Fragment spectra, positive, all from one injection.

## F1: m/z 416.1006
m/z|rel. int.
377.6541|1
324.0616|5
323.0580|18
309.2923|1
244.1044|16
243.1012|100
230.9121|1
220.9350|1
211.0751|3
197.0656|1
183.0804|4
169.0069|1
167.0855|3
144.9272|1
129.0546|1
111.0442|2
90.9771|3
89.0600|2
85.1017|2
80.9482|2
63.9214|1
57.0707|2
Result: No annotation. RT = 3.2 min

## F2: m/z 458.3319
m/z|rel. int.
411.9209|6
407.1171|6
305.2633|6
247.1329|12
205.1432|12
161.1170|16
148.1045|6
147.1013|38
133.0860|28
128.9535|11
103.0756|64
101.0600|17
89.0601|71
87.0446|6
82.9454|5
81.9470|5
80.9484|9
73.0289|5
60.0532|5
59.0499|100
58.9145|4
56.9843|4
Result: Ion C21H48NO9+, likely [M+NH4]+ of C21H44O9; structure open. Likely class: Organooxygen compounds. RT = 3.2 min.
Candidates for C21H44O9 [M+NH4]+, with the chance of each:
  CCCCOCCOCCOCCOCCOCCOCCOCCOCCOC: 0.17
  something else: 0.83
Peaks:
  m/z 59.0499 C3H7O+
  m/z 73.0289 C3H5O2+
  m/z 87.0446 C4H7O2+
  m/z 89.0601 C4H9O2+
  m/z 101.0600 C5H9O2+
  m/z 103.0756 C5H11O2+
  m/z 133.0860 C6H13O3+
  m/z 147.1013 C7H15O3+
  m/z 161.1170 C8H17O3+
  m/z 205.1432 C10H21O4+
  m/z 247.1329 C15H19O3+

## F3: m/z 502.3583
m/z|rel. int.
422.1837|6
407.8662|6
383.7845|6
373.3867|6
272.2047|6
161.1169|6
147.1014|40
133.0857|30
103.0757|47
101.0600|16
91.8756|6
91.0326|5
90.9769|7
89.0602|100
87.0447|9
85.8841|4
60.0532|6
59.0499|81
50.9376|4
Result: Ion C23H52NO10+, likely [M+NH4]+ of C23H48O10; structure open. Likely class: Organooxygen compounds. RT = 3.3 min.
Candidates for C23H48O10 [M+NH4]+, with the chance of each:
  CCCCOCCOCCOCCOCCOCCOCCOCCOCCOCCOC: 0.20
  something else: 0.80
Peaks:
  m/z 59.0499 C3H7O+
  m/z 87.0447 C4H7O2+
  m/z 89.0602 C4H9O2+
  m/z 101.0600 C5H9O2+
  m/z 103.0757 C5H11O2+
  m/z 133.0857 C6H13O3+
  m/z 147.1014 C7H15O3+
  m/z 161.1169 C8H17O3+

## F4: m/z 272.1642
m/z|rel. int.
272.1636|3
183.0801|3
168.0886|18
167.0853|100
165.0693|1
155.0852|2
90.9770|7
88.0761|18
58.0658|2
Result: Level 2: Diphenhydramine-N-oxide | C17H21NO2 | [M+H]+ | C[N+](C)([O-])CCOC(c1ccccc1)c1ccccc1. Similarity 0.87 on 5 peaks. RT = 3.6 min.
Peaks:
  m/z 58.0658 C3H8N+ dimethyliminium
  m/z 88.0761 C4H10NO+ from *CC[N+](C)(C)[O-]
  m/z 155.0852 C12H11+
  m/z 167.0853 C13H11+ from *C(c1ccccc1)c1ccccc1
  m/z 272.1636 C17H22NO2+ (precursor)

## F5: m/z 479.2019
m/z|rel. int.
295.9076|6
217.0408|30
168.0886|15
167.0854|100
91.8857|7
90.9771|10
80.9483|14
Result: No confident match or formula. RT = 3.8 min

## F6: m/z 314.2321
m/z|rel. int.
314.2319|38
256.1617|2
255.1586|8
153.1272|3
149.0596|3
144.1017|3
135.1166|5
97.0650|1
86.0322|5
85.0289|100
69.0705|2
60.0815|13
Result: C17H32NO4, seen as [M]+: CAR 10:1. Class: acylcarnitine. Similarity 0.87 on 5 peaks. RT = 3.8 min.
Peaks:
  m/z 60.0815 C3H10N+
  m/z 85.0289 C4H5O2+
  m/z 135.1166 C10H15+
  m/z 153.1272 C10H17O+
  m/z 255.1586 C14H23O4+ (C3H9N lost)
  m/z 314.2319 C17H32NO4+ (precursor)

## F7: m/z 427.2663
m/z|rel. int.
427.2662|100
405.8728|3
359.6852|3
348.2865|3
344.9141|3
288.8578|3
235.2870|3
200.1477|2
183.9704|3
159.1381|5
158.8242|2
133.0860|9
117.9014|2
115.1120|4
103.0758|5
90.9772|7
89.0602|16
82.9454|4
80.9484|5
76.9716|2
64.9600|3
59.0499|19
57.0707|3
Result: Ion C21H40NaO7+, likely [M+Na]+ of C21H40O7; structure open. This ion alone may not settle the call. RT = 3.8 min.
Peaks:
  m/z 57.0707 C4H9+
  m/z 59.0499 C3H7O+
  m/z 89.0602 C4H9O2+
  m/z 103.0758 C5H11O2+
  m/z 115.1120 C7H15O+
  m/z 133.0860 C6H13O3+
  m/z 159.1381 C9H19O2+
  m/z 427.2662 C21H40NaO7+ (precursor)

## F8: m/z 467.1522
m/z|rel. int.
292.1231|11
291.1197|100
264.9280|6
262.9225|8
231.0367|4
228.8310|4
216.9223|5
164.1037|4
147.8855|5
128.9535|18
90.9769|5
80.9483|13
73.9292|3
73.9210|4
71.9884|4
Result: Ion C20H28NaO11+, likely [M+Na]+ of C20H28O11; structure open. This ion alone may not settle the call. RT = 3.9 min.
Peaks:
  m/z 291.1197 C14H20NaO5+

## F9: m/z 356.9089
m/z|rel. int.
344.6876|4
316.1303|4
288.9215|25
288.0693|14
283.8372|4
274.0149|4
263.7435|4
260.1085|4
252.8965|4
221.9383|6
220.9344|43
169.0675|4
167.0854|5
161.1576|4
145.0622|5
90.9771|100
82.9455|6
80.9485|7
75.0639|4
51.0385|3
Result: Not annotated. RT = 4.3 min

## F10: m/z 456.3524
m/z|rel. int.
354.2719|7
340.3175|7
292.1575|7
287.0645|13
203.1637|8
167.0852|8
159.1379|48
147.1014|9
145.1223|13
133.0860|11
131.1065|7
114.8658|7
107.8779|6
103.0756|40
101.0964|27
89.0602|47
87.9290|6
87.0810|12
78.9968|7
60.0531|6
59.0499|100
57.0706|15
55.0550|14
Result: Ion C22H50NO8+, likely [M+NH4]+ of C22H46O8; structure open. Likely class: Organooxygen compounds. RT = 4.3 min.
Peaks:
  m/z 55.0550 C4H7+
  m/z 57.0706 C4H9+
  m/z 59.0499 C3H7O+
  m/z 87.0810 C5H11O+
  m/z 89.0602 C4H9O2+
  m/z 101.0964 C6H13O+
  m/z 103.0756 C5H11O2+
  m/z 131.1065 C7H15O2+
  m/z 133.0860 C6H13O3+
  m/z 145.1223 C8H17O2+
  m/z 147.1014 C7H15O3+
  m/z 159.1379 C9H19O2+
  m/z 167.0852 C13H11+
  m/z 203.1637 C11H23O3+

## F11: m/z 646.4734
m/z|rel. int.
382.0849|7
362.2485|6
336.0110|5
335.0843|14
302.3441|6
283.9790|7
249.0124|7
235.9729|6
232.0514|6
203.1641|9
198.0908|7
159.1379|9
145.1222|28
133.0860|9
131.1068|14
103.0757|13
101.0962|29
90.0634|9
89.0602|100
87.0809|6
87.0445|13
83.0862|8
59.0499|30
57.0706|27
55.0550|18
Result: Ion C31H68NO12+, likely [M+NH4]+ of C31H64O12; structure open. Likely class: Organooxygen compounds. RT = 4.5 min.
Peaks:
  m/z 55.0550 C4H7+
  m/z 57.0706 C4H9+
  m/z 59.0499 C3H7O+
  m/z 83.0862 C6H11+
  m/z 87.0445 C4H7O2+
  m/z 87.0809 C5H11O+
  m/z 89.0602 C4H9O2+
  m/z 101.0962 C6H13O+
  m/z 103.0757 C5H11O2+
  m/z 131.1068 C7H15O2+
  m/z 133.0860 C6H13O3+
  m/z 145.1222 C8H17O2+
  m/z 159.1379 C9H19O2+
  m/z 198.0908 C13H12NO+
  m/z 203.1641 C11H23O3+

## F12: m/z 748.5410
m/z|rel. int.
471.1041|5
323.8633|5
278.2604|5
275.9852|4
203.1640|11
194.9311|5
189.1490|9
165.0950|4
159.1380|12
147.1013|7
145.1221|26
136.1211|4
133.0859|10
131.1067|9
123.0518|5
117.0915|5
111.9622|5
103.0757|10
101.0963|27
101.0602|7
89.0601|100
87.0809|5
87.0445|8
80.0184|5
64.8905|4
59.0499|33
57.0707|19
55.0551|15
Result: Ion C36H78NO14+, likely [M+NH4]+ of C36H74O14; structure open. Likely class: Organooxygen compounds. RT = 4.7 min.
Peaks:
  m/z 55.0551 C4H7+
  m/z 57.0707 C4H9+
  m/z 59.0499 C3H7O+
  m/z 87.0445 C4H7O2+
  m/z 87.0809 C5H11O+
  m/z 89.0601 C4H9O2+
  m/z 101.0602 C5H9O2+
  m/z 101.0963 C6H13O+
  m/z 103.0757 C5H11O2+
  m/z 117.0915 C6H13O2+
  m/z 131.1067 C7H15O2+
  m/z 133.0859 C6H13O3+
  m/z 145.1221 C8H17O2+
  m/z 147.1013 C7H15O3+
  m/z 159.1380 C9H19O2+
  m/z 189.1490 C10H21O3+
  m/z 203.1640 C11H23O3+

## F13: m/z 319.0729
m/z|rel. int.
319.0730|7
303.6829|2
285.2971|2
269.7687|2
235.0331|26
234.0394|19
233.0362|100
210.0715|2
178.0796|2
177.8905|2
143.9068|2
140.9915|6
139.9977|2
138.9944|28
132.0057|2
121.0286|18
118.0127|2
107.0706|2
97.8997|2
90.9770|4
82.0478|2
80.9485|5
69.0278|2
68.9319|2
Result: C17H15ClO4, seen as [M+H]+. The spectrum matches Fenofibric acid, CC(C)(Oc1ccc(C(=O)c2ccc(Cl)cc2)cc1)C(=O)O (MSI level 2). Class: Benzenoids / Benzene and substituted derivatives. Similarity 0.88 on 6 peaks. RT = 4.8 min.
Peaks:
  m/z 121.0286 C7H5O2+
  m/z 138.9944 C7H4ClO+ from *C(=O)c1ccc(Cl)cc1
  m/z 233.0362 C13H10ClO2+ from *Oc1ccc(C(=O)c2ccc(Cl)cc2)cc1
  m/z 319.0730 C17H16ClO4+ (precursor)

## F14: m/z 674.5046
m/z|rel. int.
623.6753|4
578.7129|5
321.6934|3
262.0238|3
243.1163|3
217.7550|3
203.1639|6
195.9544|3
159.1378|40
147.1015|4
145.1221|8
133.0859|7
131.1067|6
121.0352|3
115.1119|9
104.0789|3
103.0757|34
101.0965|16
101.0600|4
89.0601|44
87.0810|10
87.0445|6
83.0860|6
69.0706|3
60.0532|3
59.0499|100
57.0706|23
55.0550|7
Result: Ion C33H72NO12+, likely [M+NH4]+ of C33H68O12; structure open. Likely class: Organooxygen compounds. RT = 5.0 min.
Peaks:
  m/z 55.0550 C4H7+
  m/z 57.0706 C4H9+
  m/z 59.0499 C3H7O+
  m/z 83.0860 C6H11+
  m/z 87.0445 C4H7O2+
  m/z 87.0810 C5H11O+
  m/z 89.0601 C4H9O2+
  m/z 101.0965 C6H13O+
  m/z 103.0757 C5H11O2+
  m/z 115.1119 C7H15O+
  m/z 131.1067 C7H15O2+
  m/z 133.0859 C6H13O3+
  m/z 145.1221 C8H17O2+
  m/z 147.1015 C7H15O3+
  m/z 159.1378 C9H19O2+
  m/z 203.1639 C11H23O3+

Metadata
Sample origin: Homo sapiens
Mass spectrometer: Q Exactive
Study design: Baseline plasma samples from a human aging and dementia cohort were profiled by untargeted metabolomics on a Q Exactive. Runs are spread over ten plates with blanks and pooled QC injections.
Sample: material: blood plasma
Dataset: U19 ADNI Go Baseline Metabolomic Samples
